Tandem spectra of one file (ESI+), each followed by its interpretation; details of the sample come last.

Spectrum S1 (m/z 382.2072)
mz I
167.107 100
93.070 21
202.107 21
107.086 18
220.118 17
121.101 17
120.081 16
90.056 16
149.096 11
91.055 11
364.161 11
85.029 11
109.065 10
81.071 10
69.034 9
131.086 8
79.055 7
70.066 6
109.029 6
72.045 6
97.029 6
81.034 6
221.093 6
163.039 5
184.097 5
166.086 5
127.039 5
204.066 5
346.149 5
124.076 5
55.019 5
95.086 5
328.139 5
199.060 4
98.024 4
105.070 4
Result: Ion formula C16H32NO9+; adduct and structure open. (p = 0.99). Collision energy 27.5.
Assigned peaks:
  m/z 220.118 C9H18NO5+ loss of C7H14O4
  m/z 204.066 C11H10NO3+ loss of C5H22O6
  m/z 202.107 C9H16NO4+ loss of C7H16O5
  m/z 199.060 C9H11O5+ loss of C7H21NO4
  m/z 184.097 C9H14NO3+ loss of C7H18O6
  m/z 167.107 C10H15O2+
  m/z 166.086 C9H12NO2+
  m/z 163.039 C9H7O3+
  m/z 149.096 C10H13O+
  m/z 131.086 C10H11+
  m/z 127.039 C6H7O3+
  m/z 121.101 C9H13+
  m/z 109.065 C7H9O+
  m/z 109.029 C6H5O2+
  m/z 107.086 C8H11+
  m/z 105.070 C8H9+
  m/z 97.029 C5H5O2+
  m/z 95.086 C7H11+
  m/z 93.070 C7H9+
  m/z 91.055 C7H7+
  m/z 85.029 C4H5O2+
  m/z 81.071 C6H9+
  m/z 81.034 C5H5O+
  m/z 79.055 C6H7+
  m/z 69.034 C4H5O+
  m/z 55.019 C3H3O+

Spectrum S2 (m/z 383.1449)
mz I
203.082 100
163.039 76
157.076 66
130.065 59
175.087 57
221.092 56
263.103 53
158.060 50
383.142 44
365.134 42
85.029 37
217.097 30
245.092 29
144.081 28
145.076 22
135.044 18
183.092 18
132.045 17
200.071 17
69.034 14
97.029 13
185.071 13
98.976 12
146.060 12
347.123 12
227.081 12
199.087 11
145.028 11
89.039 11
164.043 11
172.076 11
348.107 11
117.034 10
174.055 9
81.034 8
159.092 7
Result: Likely formula C17H22N2O8 ([M+H]+, ion C17H23N2O8+). (p = 0.92). Collision energy 27.5.
Assigned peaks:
  m/z 383.142 precursor
  m/z 365.134 C17H21N2O7+ loss of H2O
  m/z 263.103 C13H15N2O4+ loss of C4H8O4
  m/z 245.092 C13H13N2O3+ loss of C4H10O5
  m/z 221.092 C11H13N2O3+ loss of C6H10O5
  m/z 217.097 C12H13N2O2+ loss of C5H10O6
  m/z 203.082 C11H11N2O2+ loss of C6H12O6
  m/z 200.071 C12H10NO2+ loss of C5H13NO6
  m/z 199.087 C12H11N2O+ loss of C5H12O7
  m/z 185.071 C11H9N2O+ loss of C6H14O7
  m/z 183.092 C12H11N2+
  m/z 175.087 C10H11N2O+
  m/z 174.055 C10H8NO2+
  m/z 172.076 C11H10NO+
  m/z 163.039 C9H7O3+
  m/z 159.092 C10H11N2+
  m/z 158.060 C10H8NO+
  m/z 157.076 C10H9N2+
  m/z 146.060 C9H8NO+
  m/z 145.076 C9H9N2+
  m/z 144.081 C10H10N+
  m/z 135.044 C8H7O2+
  m/z 132.045 C8H6NO+
  m/z 130.065 C9H8N+
  m/z 117.034 C8H5O+
  m/z 97.029 C5H5O2+
  m/z 89.039 C7H5+
  m/z 85.029 C4H5O2+
  m/z 81.034 C5H5O+
  m/z 69.034 C4H5O+

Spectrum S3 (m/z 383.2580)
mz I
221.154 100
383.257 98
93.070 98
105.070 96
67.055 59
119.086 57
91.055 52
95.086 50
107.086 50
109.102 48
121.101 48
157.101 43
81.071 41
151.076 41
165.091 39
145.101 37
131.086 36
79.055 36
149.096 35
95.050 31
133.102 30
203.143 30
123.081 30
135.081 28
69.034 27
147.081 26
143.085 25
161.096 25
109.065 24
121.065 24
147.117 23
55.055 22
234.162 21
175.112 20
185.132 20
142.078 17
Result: Not annotated. Collision energy 27.5.

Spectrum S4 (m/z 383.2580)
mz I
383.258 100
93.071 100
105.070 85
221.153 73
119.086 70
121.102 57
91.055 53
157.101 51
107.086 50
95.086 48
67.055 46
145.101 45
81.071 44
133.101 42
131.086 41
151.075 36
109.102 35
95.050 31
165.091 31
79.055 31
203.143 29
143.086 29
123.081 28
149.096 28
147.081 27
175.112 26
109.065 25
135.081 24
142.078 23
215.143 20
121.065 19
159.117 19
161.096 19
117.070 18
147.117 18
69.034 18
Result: Likely formula C25H34O3 ([M+H]+, ion C25H35O3+). Likely class: Prenol lipids. (p = 0.74). Collision energy 27.5.
Candidates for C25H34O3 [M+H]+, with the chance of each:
  5,6-epoxy-3-hydroxy-5,6-dihydro-12'-apo-beta-caroten-12'-al, CC(C=O)=CC=CC=C(C)C=CC=C(C)C=CC12OC1(C)CC(O)CC2(C)C (25%)
  CC(C=O)=CC=CC=C(C)C=CC=C(C)C=C=C1C(C)(C)CC(O)CC1(C)O (4%)
  CC(C=CC=C(C)C=CC1=C(C)C(=O)C(O)CC1(C)C)=CC=CC=C(C)CO (in silico) (3%)
  none of these (68%)
Assigned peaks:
  m/z 383.258 precursor
  m/z 221.153 C14H21O2+ loss of C11H14O
  m/z 215.143 C15H19O+ loss of C10H16O2
  m/z 203.143 C14H19O+ loss of C11H16O2
  m/z 175.112 C12H15O+
  m/z 165.091 C10H13O2+
  m/z 161.096 C11H13O+
  m/z 159.117 C12H15+
  m/z 157.101 C12H13+
  m/z 151.075 C9H11O2+
  m/z 149.096 C10H13O+
  m/z 147.117 C11H15+
  m/z 147.081 C10H11O+
  m/z 145.101 C11H13+
  m/z 143.086 C11H11+
  m/z 142.078 C11H10+•
  m/z 135.081 C9H11O+
  m/z 133.101 C10H13+
  m/z 131.086 C10H11+
  m/z 123.081 C8H11O+
  m/z 121.102 C9H13+
  m/z 121.065 C8H9O+
  m/z 119.086 C9H11+
  m/z 117.070 C9H9+
  m/z 109.102 C8H13+
  m/z 109.065 C7H9O+
  m/z 107.086 C8H11+
  m/z 105.070 C8H9+
  m/z 95.086 C7H11+
  m/z 95.050 C6H7O+
  m/z 93.071 C7H9+
  m/z 91.055 C7H7+
  m/z 81.071 C6H9+
  m/z 79.055 C6H7+
  m/z 69.034 C4H5O+
  m/z 67.055 C5H7+

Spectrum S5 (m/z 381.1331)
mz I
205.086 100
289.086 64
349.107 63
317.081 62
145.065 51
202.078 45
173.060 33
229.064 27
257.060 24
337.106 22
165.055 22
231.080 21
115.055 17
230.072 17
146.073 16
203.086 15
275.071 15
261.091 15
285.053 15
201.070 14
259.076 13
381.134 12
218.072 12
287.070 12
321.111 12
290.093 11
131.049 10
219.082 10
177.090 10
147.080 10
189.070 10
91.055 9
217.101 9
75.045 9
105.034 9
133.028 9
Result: Ion formula C22H21O6+; adduct and structure open. (p = 0.92). Collision energy 27.5.
Assigned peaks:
  m/z 381.134 precursor
  m/z 349.107 C21H17O5+ loss of CH4O
  m/z 317.081 C20H13O4+ loss of C2H8O2
  m/z 289.086 C19H13O3+ loss of C3H8O3
  m/z 287.070 C19H11O3+ loss of C3H10O3
  m/z 275.071 C18H11O3+ loss of C4H10O3
  m/z 261.091 C18H13O2+ loss of C4H8O4
  m/z 259.076 C18H11O2+ loss of C4H10O4
  m/z 231.080 C17H11O+ loss of C5H10O5
  m/z 230.072 C17H10O+•
  m/z 229.064 C17H9O+ loss of C5H12O5
  m/z 218.072 C16H10O+•
  m/z 217.101 C17H13+ loss of C5H8O6
  m/z 205.086 C12H13O3+ loss of C10H8O3
  m/z 203.086 C16H11+ loss of C6H10O6
  m/z 202.078 C16H10+•
  m/z 201.070 C16H9+ loss of C6H12O6
  m/z 189.070 C15H9+ loss of C7H12O6
  m/z 173.060 C11H9O2+
  m/z 165.055 C9H9O3+
  m/z 147.080 C10H11O+
  m/z 146.073 C10H10O+•
  m/z 145.065 C10H9O+
  m/z 133.028 C8H5O2+
  m/z 131.049 C9H7O+
  m/z 115.055 C9H7+
  m/z 105.034 C7H5O+
  m/z 91.055 C7H7+
  m/z 75.045 C3H7O2+

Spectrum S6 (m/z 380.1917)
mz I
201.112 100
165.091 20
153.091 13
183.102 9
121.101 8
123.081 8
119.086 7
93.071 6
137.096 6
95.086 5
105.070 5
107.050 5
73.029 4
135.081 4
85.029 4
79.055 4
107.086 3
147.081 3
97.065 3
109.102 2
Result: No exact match. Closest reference: 12:4+3O fatty acyl hexoside, O=C(O)CC1CCC(=O)C1CC=CCCOC1OC(CO)C(O)C(O)C1O ([M+NH4]+ 406.2072), shifted by -26.0157 (-C2H2). 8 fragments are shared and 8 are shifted. Formula C16H26O9, [M+NH4]+. Suggests C2H2 fewer. The scaffold is a hypothesis. Collision energy 27.5.
Assigned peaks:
  m/z 201.112 C10H17O4+ loss of C6H13NO5
  m/z 183.102 C10H15O3+ loss of C6H15NO6
  m/z 165.091 C10H13O2+
  m/z 147.081 C10H11O+
  m/z 137.096 C9H13O+
  m/z 123.081 C8H11O+
  m/z 121.101 C9H13+
  m/z 119.086 C9H11+
  m/z 109.102 C8H13+
  m/z 107.086 C8H11+
  m/z 107.050 C7H7O+
  m/z 105.070 C8H9+
  m/z 97.065 C6H9O+
  m/z 95.086 C7H11+
  m/z 93.071 C7H9+
  m/z 85.029 C4H5O2+
  m/z 79.055 C6H7+

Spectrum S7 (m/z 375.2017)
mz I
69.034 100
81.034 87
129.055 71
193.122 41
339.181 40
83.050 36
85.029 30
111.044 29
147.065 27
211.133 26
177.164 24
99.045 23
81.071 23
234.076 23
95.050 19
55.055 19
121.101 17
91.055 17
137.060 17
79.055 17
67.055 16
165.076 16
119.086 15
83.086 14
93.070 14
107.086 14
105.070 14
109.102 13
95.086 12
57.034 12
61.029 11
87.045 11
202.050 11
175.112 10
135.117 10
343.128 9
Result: Ion formula C18H31O8+; adduct and structure open. (p = 0.99). Collision energy 27.5.
Assigned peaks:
  m/z 339.181 C18H27O6+ loss of 2 H2O
  m/z 211.133 C12H19O3+ loss of C6H12O5
  m/z 193.122 C12H17O2+ loss of C6H14O6
  m/z 177.164 C13H21+ loss of C5H10O8
  m/z 175.112 C12H15O+
  m/z 165.076 C6H13O5+
  m/z 147.065 C6H11O4+
  m/z 137.060 C8H9O2+
  m/z 135.117 C10H15+
  m/z 129.055 C6H9O3+
  m/z 121.101 C9H13+
  m/z 119.086 C9H11+
  m/z 111.044 C6H7O2+
  m/z 109.102 C8H13+
  m/z 107.086 C8H11+
  m/z 105.070 C8H9+
  m/z 99.045 C5H7O2+
  m/z 95.086 C7H11+
  m/z 95.050 C6H7O+
  m/z 93.070 C7H9+
  m/z 91.055 C7H7+
  m/z 87.045 C4H7O2+
  m/z 85.029 C4H5O2+
  m/z 83.086 C6H11+
  m/z 83.050 C5H7O+
  m/z 81.071 C6H9+
  m/z 81.034 C5H5O+
  m/z 79.055 C6H7+
  m/z 69.034 C4H5O+
  m/z 67.055 C5H7+
  m/z 61.029 C2H5O2+
  m/z 57.034 C3H5O+
  m/z 55.055 C4H7+

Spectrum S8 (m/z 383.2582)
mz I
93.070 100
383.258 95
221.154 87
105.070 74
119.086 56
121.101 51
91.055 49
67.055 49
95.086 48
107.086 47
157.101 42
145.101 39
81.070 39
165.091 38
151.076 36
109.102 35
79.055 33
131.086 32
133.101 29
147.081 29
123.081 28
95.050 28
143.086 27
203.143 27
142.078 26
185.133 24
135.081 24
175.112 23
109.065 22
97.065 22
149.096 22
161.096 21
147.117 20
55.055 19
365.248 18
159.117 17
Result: Likely formula C25H34O3 ([M+H]+, ion C25H35O3+). (p = 0.74). Collision energy 27.5.
Candidates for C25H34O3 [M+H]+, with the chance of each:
  5,6-epoxy-3-hydroxy-5,6-dihydro-12'-apo-beta-caroten-12'-al, CC(C=O)=CC=CC=C(C)C=CC=C(C)C=CC12OC1(C)CC(O)CC2(C)C (25%)
  CC(C=O)=CC=CC=C(C)C=CC=C(C)C=C=C1C(C)(C)CC(O)CC1(C)O (4%)
  CC(C=CC=C(C)C=CC1=C(C)C(=O)C(O)CC1(C)C)=CC=CC=C(C)CO (in silico) (3%)
  none of these (68%)
Assigned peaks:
  m/z 383.258 precursor
  m/z 365.248 C25H33O2+ loss of H2O
  m/z 221.154 C14H21O2+ loss of C11H14O
  m/z 203.143 C14H19O+ loss of C11H16O2
  m/z 185.133 C14H17+ loss of C11H18O3
  m/z 175.112 C12H15O+
  m/z 165.091 C10H13O2+
  m/z 161.096 C11H13O+
  m/z 159.117 C12H15+
  m/z 157.101 C12H13+
  m/z 151.076 C9H11O2+
  m/z 149.096 C10H13O+
  m/z 147.117 C11H15+
  m/z 147.081 C10H11O+
  m/z 145.101 C11H13+
  m/z 143.086 C11H11+
  m/z 142.078 C11H10+•
  m/z 135.081 C9H11O+
  m/z 133.101 C10H13+
  m/z 131.086 C10H11+
  m/z 123.081 C8H11O+
  m/z 121.101 C9H13+
  m/z 119.086 C9H11+
  m/z 109.102 C8H13+
  m/z 109.065 C7H9O+
  m/z 107.086 C8H11+
  m/z 105.070 C8H9+
  m/z 97.065 C6H9O+
  m/z 95.086 C7H11+
  m/z 95.050 C6H7O+
  m/z 93.070 C7H9+
  m/z 91.055 C7H7+
  m/z 81.070 C6H9+
  m/z 79.055 C6H7+
  m/z 67.055 C5H7+
  m/z 55.055 C4H7+

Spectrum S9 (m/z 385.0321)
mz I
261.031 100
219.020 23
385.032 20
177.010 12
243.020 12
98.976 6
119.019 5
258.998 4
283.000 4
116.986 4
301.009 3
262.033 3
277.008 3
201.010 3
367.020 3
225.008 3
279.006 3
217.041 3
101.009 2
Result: Not annotated. Collision energy 27.5.

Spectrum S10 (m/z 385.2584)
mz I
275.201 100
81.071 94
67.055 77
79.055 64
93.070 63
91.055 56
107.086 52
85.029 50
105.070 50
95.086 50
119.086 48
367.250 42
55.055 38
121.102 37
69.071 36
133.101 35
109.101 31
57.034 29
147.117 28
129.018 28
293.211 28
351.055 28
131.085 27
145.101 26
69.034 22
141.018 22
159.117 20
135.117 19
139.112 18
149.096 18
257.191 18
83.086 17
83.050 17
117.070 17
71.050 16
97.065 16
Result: Ion formula C21H37O6+; adduct and structure open. (p = 1.00). Collision energy 27.5.
Assigned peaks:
  m/z 293.211 C18H29O3+ loss of C3H8O3
  m/z 275.201 C18H27O2+ loss of C3H10O4
  m/z 257.191 C18H25O+ loss of C3H12O5
  m/z 159.117 C12H15+
  m/z 149.096 C10H13O+
  m/z 147.117 C11H15+
  m/z 145.101 C11H13+
  m/z 141.018 C6H5O4+
  m/z 139.112 C9H15O+
  m/z 135.117 C10H15+
  m/z 133.101 C10H13+
  m/z 131.085 C10H11+
  m/z 129.018 C5H5O4+
  m/z 121.102 C9H13+
  m/z 119.086 C9H11+
  m/z 117.070 C9H9+
  m/z 109.101 C8H13+
  m/z 107.086 C8H11+
  m/z 105.070 C8H9+
  m/z 97.065 C6H9O+
  m/z 95.086 C7H11+
  m/z 93.070 C7H9+
  m/z 91.055 C7H7+
  m/z 85.029 C4H5O2+
  m/z 83.086 C6H11+
  m/z 83.050 C5H7O+
  m/z 81.071 C6H9+
  m/z 79.055 C6H7+
  m/z 71.050 C4H7O+
  m/z 69.071 C5H9+
  m/z 69.034 C4H5O+
  m/z 67.055 C5H7+
  m/z 57.034 C3H5O+
  m/z 55.055 C4H7+

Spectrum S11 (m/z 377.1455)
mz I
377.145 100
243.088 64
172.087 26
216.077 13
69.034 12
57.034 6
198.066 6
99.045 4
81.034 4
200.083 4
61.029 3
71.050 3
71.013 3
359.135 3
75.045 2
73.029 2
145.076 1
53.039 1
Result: [M+H]+, C17H20N4O6, Cc1cc2nc3c(=O)[nH]c(=O)nc-3n(CC(O)C(O)C(O)CO)c2cc1C, Riboflavin [level 2]. Collision energy 27.5.
Assigned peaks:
  m/z 377.145 precursor
  m/z 359.135 C17H19N4O5+ loss of H2O
  m/z 216.077 C11H10N3O2+ loss of C6H11NO4
  m/z 200.083 C11H10N3O+ loss of C6H11NO5
  m/z 198.066 C11H8N3O+ loss of C6H13NO5
  m/z 172.087 C10H10N3+
  m/z 99.045 C5H7O2+
  m/z 81.034 C5H5O+
  m/z 75.045 C3H7O2+
  m/z 73.029 C3H5O2+
  m/z 71.050 C4H7O+
  m/z 71.013 C3H3O2+
  m/z 69.034 C4H5O+
  m/z 61.029 C2H5O2+
  m/z 57.034 C3H5O+
  m/z 53.039 C4H5+

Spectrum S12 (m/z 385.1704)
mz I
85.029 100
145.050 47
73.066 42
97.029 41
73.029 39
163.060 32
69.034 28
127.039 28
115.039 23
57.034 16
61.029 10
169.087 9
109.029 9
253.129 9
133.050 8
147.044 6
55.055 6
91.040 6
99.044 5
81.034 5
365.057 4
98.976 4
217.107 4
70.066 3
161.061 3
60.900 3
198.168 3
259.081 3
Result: Likely formula C15H28O11 ([M+H]+, ion C15H29O11+). (p = 0.98). Collision energy 27.5.
Assigned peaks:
  m/z 253.129 C10H21O7+ loss of C5H8O4
  m/z 169.087 C9H13O3+
  m/z 163.060 C6H11O5+
  m/z 147.044 C9H7O2+
  m/z 145.050 C6H9O4+
  m/z 133.050 C5H9O4+
  m/z 127.039 C6H7O3+
  m/z 115.039 C5H7O3+
  m/z 109.029 C6H5O2+
  m/z 99.044 C5H7O2+
  m/z 97.029 C5H5O2+
  m/z 91.040 C3H7O3+
  m/z 85.029 C4H5O2+
  m/z 81.034 C5H5O+
  m/z 73.066 C4H9O+
  m/z 73.029 C3H5O2+
  m/z 69.034 C4H5O+
  m/z 61.029 C2H5O2+
  m/z 57.034 C3H5O+
  m/z 55.055 C4H7+

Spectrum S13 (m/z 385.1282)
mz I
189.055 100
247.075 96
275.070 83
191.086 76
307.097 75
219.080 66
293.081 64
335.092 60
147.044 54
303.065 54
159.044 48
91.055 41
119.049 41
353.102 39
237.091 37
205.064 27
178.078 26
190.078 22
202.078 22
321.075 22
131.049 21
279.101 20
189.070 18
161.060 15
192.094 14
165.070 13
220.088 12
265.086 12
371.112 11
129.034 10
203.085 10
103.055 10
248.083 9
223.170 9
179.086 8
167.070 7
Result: Likely formula C21H20O7 ([M+H]+, ion C21H21O7+). (p = 0.84). Collision energy 27.5.
Assigned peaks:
  m/z 371.112 C20H19O7+ loss of CH2
  m/z 353.102 C20H17O6+ loss of CH4O
  m/z 335.092 C20H15O5+ loss of CH6O2
  m/z 307.097 C19H15O4+ loss of C2H6O3
  m/z 293.081 C18H13O4+ loss of C3H8O3
  m/z 279.101 C18H15O3+ loss of C3H6O4
  m/z 275.070 C18H11O3+ loss of C3H10O4
  m/z 265.086 C17H13O3+ loss of C4H8O4
  m/z 247.075 C17H11O2+ loss of C4H10O5
  m/z 237.091 C16H13O2+ loss of C5H8O5
  m/z 220.088 C16H12O+•
  m/z 219.080 C16H11O+ loss of C5H10O6
  m/z 203.085 C16H11+ loss of C5H10O7
  m/z 202.078 C16H10+•
  m/z 192.094 C15H12+•
  m/z 191.086 C15H11+ loss of C6H10O7
  m/z 190.078 C15H10+•
  m/z 189.070 C15H9+ loss of C6H12O7
  m/z 189.055 C11H9O3+ loss of C10H12O4
  m/z 179.086 C14H11+
  m/z 178.078 C14H10+•
  m/z 167.070 C9H11O3+
  m/z 165.070 C13H9+
  m/z 161.060 C10H9O2+
  m/z 159.044 C10H7O2+
  m/z 147.044 C9H7O2+
  m/z 131.049 C9H7O+
  m/z 129.034 C9H5O+
  m/z 119.049 C8H7O+
  m/z 103.055 C8H7+
  m/z 91.055 C7H7+

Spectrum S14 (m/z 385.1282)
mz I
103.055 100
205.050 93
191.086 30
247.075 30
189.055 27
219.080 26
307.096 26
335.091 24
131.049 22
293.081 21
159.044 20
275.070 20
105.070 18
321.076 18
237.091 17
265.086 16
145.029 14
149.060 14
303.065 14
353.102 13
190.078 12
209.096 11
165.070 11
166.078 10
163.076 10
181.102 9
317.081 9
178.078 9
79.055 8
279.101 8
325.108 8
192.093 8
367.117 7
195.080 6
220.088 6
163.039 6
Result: Likely formula C21H20O7 ([M+H]+, ion C21H21O7+). (p = 0.80). Collision energy 27.5.
Assigned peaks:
  m/z 353.102 C20H17O6+ loss of CH4O
  m/z 335.091 C20H15O5+ loss of CH6O2
  m/z 325.108 C19H17O5+ loss of C2H4O2
  m/z 321.076 C19H13O5+ loss of C2H8O2
  m/z 317.081 C20H13O4+ loss of CH8O3
  m/z 303.065 C19H11O4+ loss of C2H10O3
  m/z 293.081 C18H13O4+ loss of C3H8O3
  m/z 275.070 C18H11O3+ loss of C3H10O4
  m/z 265.086 C17H13O3+ loss of C4H8O4
  m/z 247.075 C17H11O2+ loss of C4H10O5
  m/z 237.091 C16H13O2+ loss of C5H8O5
  m/z 219.080 C16H11O+ loss of C5H10O6
  m/z 209.096 C15H13O+ loss of C6H8O6
  m/z 205.050 C11H9O4+ loss of C10H12O3
  m/z 195.080 C14H11O+ loss of C7H10O6
  m/z 191.086 C15H11+ loss of C6H10O7
  m/z 190.078 C15H10+•
  m/z 189.055 C11H9O3+ loss of C10H12O4
  m/z 181.102 C14H13+
  m/z 166.078 C13H10+•
  m/z 165.070 C13H9+
  m/z 163.076 C10H11O2+
  m/z 163.039 C9H7O3+
  m/z 159.044 C10H7O2+
  m/z 149.060 C9H9O2+
  m/z 145.029 C9H5O2+
  m/z 131.049 C9H7O+
  m/z 105.070 C8H9+
  m/z 103.055 C8H7+
  m/z 79.055 C6H7+

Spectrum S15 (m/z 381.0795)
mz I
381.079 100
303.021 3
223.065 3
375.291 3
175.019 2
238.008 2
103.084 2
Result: No annotation. Collision energy 27.5.

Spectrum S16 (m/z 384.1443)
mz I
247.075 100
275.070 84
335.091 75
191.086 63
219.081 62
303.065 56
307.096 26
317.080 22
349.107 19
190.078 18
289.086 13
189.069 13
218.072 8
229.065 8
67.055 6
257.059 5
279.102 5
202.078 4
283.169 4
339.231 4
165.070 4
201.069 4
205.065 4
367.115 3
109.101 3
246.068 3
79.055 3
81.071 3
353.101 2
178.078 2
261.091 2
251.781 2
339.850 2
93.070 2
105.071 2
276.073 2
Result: Likely formula C21H18O6 ([M+NH4]+, ion C21H22NO6+). (p = 0.99). Collision energy 27.5.
Candidates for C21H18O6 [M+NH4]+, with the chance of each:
  COC(=O)C1=C(c2ccccc2)C(O)(c2ccccc2)C(C(=O)OC)C1=O (21%)
  COC(=O)C1=C(C(=O)OC)C2C=CC1C13C(=O)C4C5CC6C4C(=O)C21C6C53 (11%)
  COC(=O)C1=C(C(=O)OC)C2C=CC1C13C(=O)C4C5C(=O)C21C1CC3C4C51 (8%)
  COC(=O)C(=C1OCOC1=C(C(=O)OC)c1ccccc1)c1ccccc1 (4%)
  none of these (56%)
Assigned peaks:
  m/z 349.107 C21H17O5+ loss of H2O + NH3
  m/z 335.091 C20H15O5+ loss of CH7NO
  m/z 303.065 C19H11O4+ loss of C2H11NO2
  m/z 289.086 C19H13O3+ loss of C2H9NO3
  m/z 279.102 C18H15O3+ loss of C3H7NO3
  m/z 275.070 C18H11O3+ loss of C3H11NO3
  m/z 247.075 C17H11O2+ loss of C4H11NO4
  m/z 219.081 C16H11O+ loss of C5H11NO5
  m/z 191.086 C15H11+ loss of C6H11NO6
  m/z 190.078 C15H10+•
  m/z 67.055 C5H7+

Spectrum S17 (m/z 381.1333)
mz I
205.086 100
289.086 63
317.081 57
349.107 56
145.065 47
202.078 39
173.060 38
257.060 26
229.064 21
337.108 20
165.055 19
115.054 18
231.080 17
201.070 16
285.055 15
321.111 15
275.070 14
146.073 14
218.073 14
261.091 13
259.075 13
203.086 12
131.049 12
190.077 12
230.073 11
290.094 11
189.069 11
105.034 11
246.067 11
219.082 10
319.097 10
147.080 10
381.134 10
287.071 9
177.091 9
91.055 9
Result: Ion formula C22H21O6+; adduct and structure open. (p = 0.92). Collision energy 27.5.
Assigned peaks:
  m/z 381.134 precursor
  m/z 349.107 C21H17O5+ loss of CH4O
  m/z 337.108 C20H17O5+ loss of C2H4O
  m/z 319.097 C20H15O4+ loss of C2H6O2
  m/z 317.081 C20H13O4+ loss of C2H8O2
  m/z 290.094 C19H14O3+•
  m/z 289.086 C19H13O3+ loss of C3H8O3
  m/z 287.071 C19H11O3+ loss of C3H10O3
  m/z 275.070 C18H11O3+ loss of C4H10O3
  m/z 261.091 C18H13O2+ loss of C4H8O4
  m/z 259.075 C18H11O2+ loss of C4H10O4
  m/z 246.067 C17H10O2+•
  m/z 231.080 C17H11O+ loss of C5H10O5
  m/z 230.073 C17H10O+•
  m/z 218.073 C16H10O+•
  m/z 205.086 C12H13O3+ loss of C10H8O3
  m/z 203.086 C16H11+ loss of C6H10O6
  m/z 202.078 C16H10+•
  m/z 201.070 C16H9+ loss of C6H12O6
  m/z 190.077 C15H10+•
  m/z 189.069 C15H9+ loss of C7H12O6
  m/z 177.091 C11H13O2+
  m/z 173.060 C11H9O2+
  m/z 165.055 C9H9O3+
  m/z 147.080 C10H11O+
  m/z 146.073 C10H10O+•
  m/z 145.065 C10H9O+
  m/z 131.049 C9H7O+
  m/z 115.054 C9H7+
  m/z 105.034 C7H5O+
  m/z 91.055 C7H7+

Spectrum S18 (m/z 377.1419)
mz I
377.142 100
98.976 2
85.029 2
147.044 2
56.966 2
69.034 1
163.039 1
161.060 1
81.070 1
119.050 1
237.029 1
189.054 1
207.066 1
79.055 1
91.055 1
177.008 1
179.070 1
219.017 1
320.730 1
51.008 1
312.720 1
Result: Unassigned. Collision energy 27.5.

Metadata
Organism listed for the study: Gardenia jasminoides
Mass spectrometer: Q Exactive
Study: Reference metabolome of Gardenia jasminoides, several tissues, redundant spectra removed
